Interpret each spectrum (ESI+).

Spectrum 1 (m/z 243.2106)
57.070, 5.87 C4H9+ | 67.055, 5.44 C5H7+
70.971, 4.28 | 81.070, 4.29 C6H9+
91.055, 6.24 C7H7+ | 95.085, 8.15 C7H11+
105.034, 7.41 | 105.070, 5.20 C8H9+
116.972, 6.68 | 119.085, 8.28 C9H11+
131.085, 16.33 C10H11+ | 133.101, 6.73 C10H13+
145.101, 9.61 C11H13+ | 147.117, 9.99 C11H15+
155.851, 6.09 | 159.117, 18.99 C12H15+
161.133, 8.51 C12H17+ | 173.133, 17.18 C13H17+
184.889, 6.54 | 189.194, 4.48
197.133, 6.67 | 243.211, 100.00 C18H27+ precursor
Call: Composition C18H27+; not identified further. Confidence 0.91. tR 7.2 min.

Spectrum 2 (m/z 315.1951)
95.086, 8.36 C7H11+ | 107.085, 8.01 C8H11+
109.101, 16.19 C8H13+ | 121.101, 9.42 C9H13+
131.085, 7.57 C10H11+ | 133.102, 11.52 C10H13+
145.101, 6.55 C11H13+ | 147.081, 12.04 C10H11O+
147.117, 14.28 C11H15+ | 149.096, 5.97 C10H13O+
157.101, 4.97 C12H13+ | 159.117, 17.82 C12H15+
161.132, 5.09 C12H17+ | 171.081, 7.08 C12H11O+
173.133, 8.58 C13H17+ | 185.133, 11.30 C14H17+
187.112, 94.58 C13H15O+ | 188.115, 6.97
199.112, 8.39 C14H15O+ | 199.148, 13.48 C15H19+
213.128, 11.91 C15H17O+ | 227.143, 12.24 C16H19O+
251.179, 5.13 C19H23+ | 255.211, 74.66
269.190, 28.81 C19H25O+ | 283.206, 5.40
297.185, 7.04 C20H25O2+ | 315.195, 100.00 C20H27O3+ precursor
Call: Composition C20H27O3+; not identified further. Likely class: Prenol lipids. Confidence 1.00. tR 7.2 min.

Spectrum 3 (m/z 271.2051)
55.055, 0.94 C4H7+ | 81.070, 1.09 C6H9+
93.070, 0.92 C7H9+ | 95.086, 1.22 C7H11+
97.101, 3.00 C7H13+ | 107.085, 1.18 C8H11+
109.101, 5.38 C8H13+ | 121.101, 1.79 C9H13+
123.117, 1.31 C9H15+ | 133.101, 0.84 C10H13+
135.081, 0.98 C9H11O+ | 145.101, 0.87 C11H13+
147.080, 1.50 C10H11O+ | 147.117, 0.75 C11H15+
149.096, 2.02 C10H13O+ | 163.112, 1.36 C11H15O+
173.096, 0.82 C12H13O+ | 175.112, 12.77 C12H15O+
187.111, 1.40 C13H15O+ | 189.127, 8.95 C13H17O+
197.132, 0.83 C15H17+ | 201.127, 4.29 C14H17O+
211.148, 0.80 C16H19+ | 215.143, 2.63 C15H19O+
229.159, 1.04 C16H21O+ | 243.209, 0.89
253.195, 2.13 C19H25+ | 271.205, 100.00 C19H27O+ precursor
Call: Composition C19H27O+; not identified further. Confidence 1.00. tR 7.2 min.

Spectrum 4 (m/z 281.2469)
55.055, 9.57 C4H7+ | 57.070, 59.91 C4H9+
67.055, 46.92 C5H7+ | 69.070, 45.34 C5H9+
71.086, 63.67 C5H11+ | 81.070, 91.36 C6H9+
83.086, 40.75 C6H11+ | 85.101, 24.93 C6H13+
93.070, 19.54 C7H9+ | 95.086, 100.00 C7H11+
97.101, 24.11 C7H13+ | 105.070, 7.27 C8H9+
109.101, 53.52 C8H13+ | 111.117, 8.26 C8H15+
119.085, 10.24 C9H11+ | 121.101, 9.84 C9H13+
123.117, 26.05 C9H15+ | 133.101, 11.77 C10H13+
135.117, 8.36 C10H15+ | 137.132, 9.82 C10H17+
147.117, 7.20 C11H15+ | 149.133, 8.20 C11H17+
155.143, 20.40 C10H19O+ | 161.133, 7.54
235.881, 9.32 | 245.228, 17.35
263.237, 11.67 C18H31O+ | 281.247, 8.37 C18H33O2+ precursor
Call: Composition C18H33O2+; not identified further. Likely class: Fatty Acyls. Confidence 1.00. tR 7.2 min.
Ranked candidates for C18H34O3 [M+H-H2O]+: 10-Oxooctadecanoic acid, CCCCCCCCC(=O)CCCCCCCCC(=O)O (0.30); FA 18:1+1O, CCCCCCCCC1OC1CCCCCCCC(=O)O (0.03); other (0.67)

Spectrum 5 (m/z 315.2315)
67.055, 4.77 C5H7+ | 81.070, 8.10 C6H9+
95.085, 3.99 C7H11+ | 107.086, 3.20 C8H11+
109.101, 53.81 C8H13+ | 123.117, 74.90 C9H15+
124.120, 3.45 | 131.085, 6.11 C10H11+
133.101, 18.47 C10H13+ | 135.117, 5.18 C10H15+
143.086, 2.99 | 145.101, 9.58 C11H13+
147.117, 24.72 C11H15+ | 159.117, 7.94 C12H15+
171.117, 8.12 C13H15+ | 173.132, 14.98 C13H17+
185.133, 5.70 C14H17+ | 187.112, 20.75 C13H15O+
193.122, 2.53 | 199.148, 15.45 C15H19+
205.122, 2.94 | 207.138, 11.99 C13H19O2+
213.163, 4.16 C16H21+ | 231.138, 6.56 C15H19O2+
255.210, 66.65 C19H27+ | 256.214, 6.62
269.190, 4.55 C19H25O+ | 315.231, 100.00 C21H31O2+ precursor
Call: Composition C21H31O2+; not identified further. Confidence 1.00. tR 7.3 min.

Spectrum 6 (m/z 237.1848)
57.070, 1.73 C4H9+ | 71.086, 8.86 C5H11+
81.070, 3.06 C6H9+ | 99.081, 2.17 C6H11O+
163.112, 2.20 C11H15O+ | 163.899, 1.93
167.107, 11.01 C10H15O2+ | 237.185, 100.00 C15H25O2+ precursor
Call: Composition C15H25O2+; not identified further. Confidence 0.99. tR 7.3 min.

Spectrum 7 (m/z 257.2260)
55.055, 4.61 C4H7+ | 67.055, 4.39 C5H7+
69.070, 4.42 C5H9+ | 81.070, 10.89 C6H9+
91.054, 2.91 C7H7+ | 93.070, 7.28 C7H9+
95.086, 12.68 C7H11+ | 97.101, 11.63 C7H13+
105.070, 9.48 C8H9+ | 107.086, 6.77 C8H11+
109.101, 29.44 C8H13+ | 119.086, 9.70 C9H11+
121.101, 6.79 C9H13+ | 123.117, 16.06 C9H15+
131.085, 3.90 C10H11+ | 133.101, 19.87 C10H13+
135.117, 9.27 C10H15+ | 145.101, 9.23 C11H13+
147.117, 21.37 C11H15+ | 149.132, 9.28 C11H17+
159.117, 5.17 C12H15+ | 161.133, 28.49 C12H17+
163.149, 4.24 C12H19+ | 173.132, 9.20 C13H17+
175.148, 47.97 C13H19+ | 187.148, 36.18 C14H19+
201.164, 17.52 C15H21+ | 257.226, 100.00 C19H29+ precursor
Call: Composition C19H29+; not identified further. Confidence 1.00. tR 7.3 min.

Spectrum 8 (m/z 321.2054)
67.055, 7.23 C5H7+ | 69.034, 5.51 C4H5O+
81.070, 7.24 C6H9+ | 83.049, 4.98 C5H7O+
95.049, 8.97 C6H7O+ | 107.085, 6.18 C8H11+
109.101, 8.73 C8H13+ | 121.101, 31.13 C9H13+
145.100, 6.19 C11H13+ | 147.855, 5.80
149.095, 5.38 C10H13O+ | 159.117, 9.09 C12H15+
167.107, 21.69 C10H15O2+ | 173.133, 100.00 C13H17+
184.889, 56.25 | 257.190, 23.29 C18H25O+
275.200, 61.28 C18H27O2+ | 276.203, 8.27
303.196, 11.57 C19H27O3+ | 321.206, 12.19 C19H29O4+ precursor
Call: Likely formula C19H28O4 ([M+H]+, ion C19H29O4+). Confidence 0.91. tR 7.3 min.
Ranked candidates for C19H28O4 [M+H]+: CC1(C(=O)O)CCCC2(C)C3CCC4(O)CC3(CCC12)CC4=O (0.06); CC1(C(=O)O)CCCC2(C)C3CCC4CC3(CCC12)CC(=O)O4 (0.05); C=C1CCC2C(C)(C(=O)O)CCCC2(C)C1CC=C(C)C(=O)O (0.04); other (0.85)

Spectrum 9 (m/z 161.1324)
67.055, 5.49 C5H7+ | 69.070, 6.09 C5H9+
78.931, 15.27 | 79.054, 2.44
81.070, 16.32 C6H9+ | 91.054, 13.85 C7H7+
93.070, 8.20 C7H9+ | 95.085, 3.45 C7H11+
96.941, 3.00 | 105.070, 77.83 C8H9+
106.073, 3.41 | 116.972, 2.47
119.086, 54.74 C9H11+ | 119.957, 43.29
120.964, 1.62 | 133.101, 48.36 C10H13+
134.104, 2.45 | 137.968, 10.91
149.173, 1.63 | 161.133, 100.00 C12H17+ precursor
Call: Composition C12H17+; not identified further. Confidence 1.00. tR 7.4 min.
Ranked candidates for C12H18O [M+H-H2O]+: CC1(C)C2CC=C(C3(O)CC3)C1C2 (0.06); 2-ethenyl-6-ethylidenebicyclo[2.2.2]octan-2-ol, C=CC1(O)CC2CCC1C(=CC)C2 (0.06); other (0.88)

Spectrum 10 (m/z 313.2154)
81.070, 2.41 | 95.086, 4.07 C7H11+
109.065, 2.58 | 155.085, 8.72 C12H11+
159.117, 9.88 C12H15+ | 169.101, 2.55
171.117, 2.66 | 173.133, 7.14 C13H17+
183.116, 2.32 | 185.096, 3.15
185.133, 2.26 | 197.132, 6.21 C15H17+
211.148, 16.08 C16H19+ | 253.195, 100.00 C19H25+
254.198, 11.87 | 281.189, 5.05 C20H25O+
313.215, 15.95 C21H29O2+ precursor
Call: Composition C21H29O2+; not identified further. Likely class: Prenol lipids. Confidence 1.00. tR 7.4 min.

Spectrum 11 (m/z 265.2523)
55.055, 9.59 C4H7+ | 57.070, 96.09 C4H9+
67.055, 50.93 C5H7+ | 69.070, 15.76 C5H9+
71.050, 5.28 C4H7O+ | 71.086, 100.00 C5H11+
74.009, 3.78 | 79.054, 7.42 C6H7+
81.070, 70.41 C6H9+ | 83.086, 8.48 C6H11+
93.070, 17.46 C7H9+ | 95.086, 30.25 C7H11+
97.101, 5.94 C7H13+ | 107.085, 19.62 C8H11+
109.101, 57.81 C8H13+ | 121.101, 27.88 C9H13+
123.117, 24.22 C9H15+ | 135.117, 19.80 C10H15+
139.112, 5.57 C9H15O+ | 141.127, 80.22 C9H17O+
149.132, 9.27 C11H17+ | 177.952, 4.19
183.173, 5.03 | 221.223, 4.94
223.150, 6.40 | 247.241, 8.13
265.252, 77.00 C18H33O+ precursor
Call: Composition C18H33O+; not identified further. Likely class: Fatty Acyls. Confidence 1.00. tR 7.4 min.

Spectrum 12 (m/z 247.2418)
55.055, 5.98 C4H7+ | 57.071, 4.93 C4H9+
67.055, 31.59 C5H7+ | 69.070, 7.26 C5H9+
79.054, 20.10 C6H7+ | 81.070, 45.78 C6H9+
82.946, 3.95 | 83.086, 6.26 C6H11+
91.055, 5.41 C7H7+ | 93.070, 41.36 C7H9+
95.086, 35.50 C7H11+ | 97.101, 4.94 C7H13+
107.085, 33.50 C8H11+ | 109.101, 28.96 C8H13+
121.101, 100.00 C9H13+ | 123.117, 6.82 C9H15+
124.087, 73.68 | 135.117, 89.36 C10H15+
145.101, 6.75 | 149.133, 42.97 C11H17+
159.117, 10.59 | 163.148, 6.77 C12H19+
165.113, 4.42 | 201.164, 43.07
247.242, 94.78 C18H31+ precursor
Call: Composition C18H31+; not identified further. Confidence 1.00. tR 7.4 min.

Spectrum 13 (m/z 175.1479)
55.055, 2.29 C4H7+ | 69.070, 4.89 C5H9+
79.054, 0.99 | 81.070, 12.51 C6H9+
83.086, 0.85 | 88.022, 0.80
91.054, 6.41 C7H7+ | 92.904, 3.76
93.070, 6.23 C7H9+ | 95.086, 14.62 C7H11+
105.070, 20.79 C8H9+ | 107.086, 8.71 C8H11+
116.972, 1.76 | 119.086, 35.38 C9H11+
120.089, 1.84 | 121.101, 0.72
131.085, 4.01 C10H11+ | 132.088, 4.69
133.101, 29.00 C10H13+ | 133.930, 8.67
134.105, 1.09 | 147.117, 11.60 C11H15+
151.941, 21.84 | 169.952, 3.15
175.148, 100.00 C13H19+ precursor
Call: Composition C13H19+; not identified further. Confidence 1.00. tR 7.5 min.

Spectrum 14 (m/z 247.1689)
93.070, 5.55 C7H9+ | 95.086, 4.08 C7H11+
105.070, 4.43 C8H9+ | 107.085, 4.68 C8H11+
119.085, 3.87 | 124.087, 19.25
145.101, 21.03 C11H13+ | 159.117, 9.03 C12H15+
173.132, 3.79 | 201.164, 100.00 C15H21+
202.167, 11.10 | 229.158, 6.11 C16H21O+
247.169, 35.16 C16H23O2+ precursor
Call: Likely formula C16H22O2 ([M+H]+, ion C16H23O2+). Confidence 0.88. tR 7.5 min.
Ranked candidates for C16H22O2 [M+H]+: 2-[4-[(1R,2R)-2-methylcyclohexyl]phenyl]propanoic acid, CC(C(=O)O)c1ccc(C2CCCCC2C)cc1 (0.12); other (0.88)

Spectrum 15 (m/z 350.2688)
67.054, 2.84 | 109.101, 29.49 C8H13+
123.117, 56.54 C9H15+ | 125.096, 6.81 C8H13O+
133.102, 12.63 C10H13+ | 135.117, 5.55 C10H15+
147.117, 7.80 C11H15+ | 159.117, 5.72 C12H15+
173.132, 12.56 C13H17+ | 185.133, 4.35 C14H17+
199.149, 5.44 | 207.137, 4.09
213.165, 3.37 | 255.210, 52.34 C19H27+
256.214, 7.03 | 273.221, 19.67 C19H29O+
315.232, 100.00 C21H31O2+ | 316.236, 13.46
Call: Likely formula C21H32O3 ([M+NH4]+, ion C21H36NO3+). Confidence 0.99. tR 7.6 min.
Ranked candidates for C21H32O3 [M+NH4]+: COC(=O)C1(C)CCCC2(C)C3CCC4(C(C)C)OC4C3=CCC12 (0.07); COC(=O)C1(C)CCCC2(C)C1CC=C1C=C(C(C)C)CCC12O (0.05); other (0.88)

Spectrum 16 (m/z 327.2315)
108.106, 4.96 | 109.101, 6.99 C8H13+
121.102, 12.85 C9H13+ | 133.102, 6.65 C10H13+
147.117, 12.66 C11H15+ | 159.117, 46.75 C12H15+
161.133, 11.80 C12H17+ | 173.132, 21.24 C13H17+
235.896, 8.98 | 263.891, 30.30
281.227, 6.86 | 327.232, 100.00 C22H31O2+ precursor
Call: Composition C22H31O2+; not identified further. Confidence 0.99. tR 7.6 min.
Ranked candidates for C22H30O2 [M+H]+: CC12CCC=CC1=CCC1C2CCC2(C)C1CCC21CCC(=O)O1 (0.30); CC(=CC=CC(C)=CC(=O)O)C=C1CCCC(C2CC2)=C1C(C)C (0.14); CC(C=CC1=C(C)C2CCC2CC1(C)C)=CC=CC(C)=CC(=O)O (0.10); C=C1CC23CC1(C)C(C)C=C2C12CCC(C)C(C)(C(=O)O1)C2C3C (0.09); CC(C)c1ccc2c(c1)CCC1C(C)(C=CC(=O)O)CCCC21C (0.06); other (0.31)

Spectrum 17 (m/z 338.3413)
55.055, 24.65 C4H7+ | 57.070, 42.41 C4H9+
67.055, 25.37 C5H7+ | 69.070, 47.34 C5H9+
71.086, 34.77 C5H11+ | 81.070, 37.74 C6H9+
83.086, 73.54 C6H11+ | 85.101, 9.52 C6H13+
93.070, 13.93 C7H9+ | 95.086, 47.31 C7H11+
97.065, 10.02 C6H9O+ | 97.101, 59.03 C7H13+
100.076, 20.02 C5H10NO+ | 107.086, 11.54 C8H11+
109.101, 40.38 C8H13+ | 111.081, 11.83 C7H11O+
111.117, 28.30 C8H15+ | 114.091, 13.21 C6H12NO+
121.101, 29.71 C9H13+ | 123.116, 6.88 C9H15+
127.039, 7.19 | 135.117, 40.70 C10H15+
142.122, 6.43 C8H16NO+ | 149.133, 12.98 C11H17+
177.164, 7.93 C13H21+ | 303.305, 27.56 C22H39+
321.316, 42.36 C22H41O+ | 338.342, 100.00 C22H44NO+ precursor
Call: Lipid FA 22:1 amide (C22H43NO, [M+H]+), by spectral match. Belongs to fatty acid amide. tR 7.7 min.

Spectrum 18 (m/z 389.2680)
69.070, 11.78 C5H9+ | 81.070, 26.56 C6H9+
83.086, 8.07 C6H11+ | 90.977, 7.98
93.070, 19.85 C7H9+ | 95.086, 20.20 C7H11+
105.070, 12.56 C8H9+ | 107.086, 19.26 C8H11+
109.101, 55.42 C8H13+ | 119.086, 7.52 C9H11+
121.101, 22.02 C9H13+ | 123.117, 62.16 C9H15+
133.101, 26.98 C10H13+ | 135.117, 36.74 C10H15+
147.117, 41.72 C11H15+ | 149.133, 25.46 C11H17+
161.133, 40.70 C12H17+ | 163.148, 20.36 C12H19+
175.149, 46.73 C13H19+ | 184.889, 31.32
187.148, 6.37 C14H19+ | 189.164, 49.76 C14H21+
215.179, 6.71 C16H23+ | 252.878, 6.17
255.955, 5.58 | 271.242, 100.00 C20H31+
272.244, 6.63 | 280.885, 5.43
Call: Composition C24H37O4+; not identified further. Likely class: Prenol lipids. Confidence 1.00. tR 7.7 min.

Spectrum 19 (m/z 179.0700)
55.018, 24.46 C3H3O+ | 91.054, 8.98 C7H7+ benzyl/tropylium
105.070, 15.59 C8H9+ | 112.966, 2.17
115.054, 2.25 C9H7+ | 119.049, 33.81 C8H7O+
123.044, 3.02 C7H7O2+ from *c1ccc(O)c(OC)c1 | 133.065, 22.72 C9H9O+
136.052, 2.35 | 137.059, 2.32 C8H9O2+
146.036, 5.02 | 147.044, 100.00 C9H7O2+ coumaroyl acylium
148.047, 4.22 | 155.975, 5.16
161.060, 63.28 C10H9O2+ | 162.063, 2.76
179.071, 51.17 C10H11O3+ precursor
Call: Coniferyl aldehyde, C10H10O3, [M+H]+, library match (level 2). SMILES COc1cc(C=CC=O)ccc1O. Belongs to Benzenoids > Phenols. tR 7.8 min.

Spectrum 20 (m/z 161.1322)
55.055, 2.34 | 67.055, 3.11 C5H7+
69.070, 2.87 | 78.931, 11.73
79.054, 2.07 | 81.070, 12.67 C6H9+
91.054, 15.34 C7H7+ | 93.070, 8.84 C7H9+
95.085, 1.73 | 96.941, 2.04
105.070, 72.36 C8H9+ | 106.073, 1.49
107.085, 1.56 | 117.070, 1.62
119.086, 58.98 C9H11+ | 119.957, 32.25
120.089, 1.63 | 133.101, 34.77 C10H13+
137.967, 10.35 | 161.132, 100.00 C12H17+ precursor
Call: Composition C12H17+; not identified further. Confidence 1.00. tR 7.9 min.
Ranked candidates for C12H18O [M+H-H2O]+: CC1(C)C2CC=C(C3(O)CC3)C1C2 (0.06); 2-ethenyl-6-ethylidenebicyclo[2.2.2]octan-2-ol, C=CC1(O)CC2CCC1C(=CC)C2 (0.06); other (0.88)

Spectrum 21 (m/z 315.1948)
62.012, 2.05 | 107.086, 3.24
109.101, 3.70 | 117.143, 2.32
123.116, 4.42 | 133.101, 3.05
145.065, 2.83 C10H9O+ | 145.101, 2.44
147.080, 9.70 C10H11O+ | 149.097, 2.68
171.117, 2.68 | 187.112, 100.00 C13H15O+
188.114, 9.56 | 199.112, 9.95 C14H15O+
227.143, 5.14 C16H19O+ | 255.210, 3.96
269.191, 19.23 | 282.855, 2.47
315.195, 71.48 C20H27O3+ precursor
Call: [M+H]+ of 1,4a-dimethyl-9-oxo-7-propan-2-yl-3,4,10,10a-tetrahydro-2H-phenanthrene-1-carboxylic acid (C20H26O3); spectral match. CC(C)c1ccc2c(c1)C(=O)CC1C(C)(C(=O)O)CCCC21C. Compound class: Lipids and lipid-like molecules / Prenol lipids. tR 8.0 min.

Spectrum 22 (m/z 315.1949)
50.917, 3.81 | 187.112, 100.00 C13H15O+
199.111, 8.58 C14H15O+ | 213.129, 7.63
227.144, 6.94 C16H19O+ | 269.190, 21.73 C19H25O+
315.195, 68.65 C20H27O3+ precursor
Call: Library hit: 1,4a-dimethyl-9-oxo-7-propan-2-yl-3,4,10,10a-tetrahydro-2H-phenanthrene-1-carboxylic acid; C20H26O3; [M+H]+; CC(C)c1ccc2c(c1)C(=O)CC1C(C)(C(=O)O)CCCC21C. Compound class: Lipids and lipid-like molecules / Prenol lipids. tR 8.5 min.

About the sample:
MS platform: Q Exactive
Preparation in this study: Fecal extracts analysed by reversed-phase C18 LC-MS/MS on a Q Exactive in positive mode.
Run details: run type: medium control
Title: ONR Primary - Rat - fecal
MassIVE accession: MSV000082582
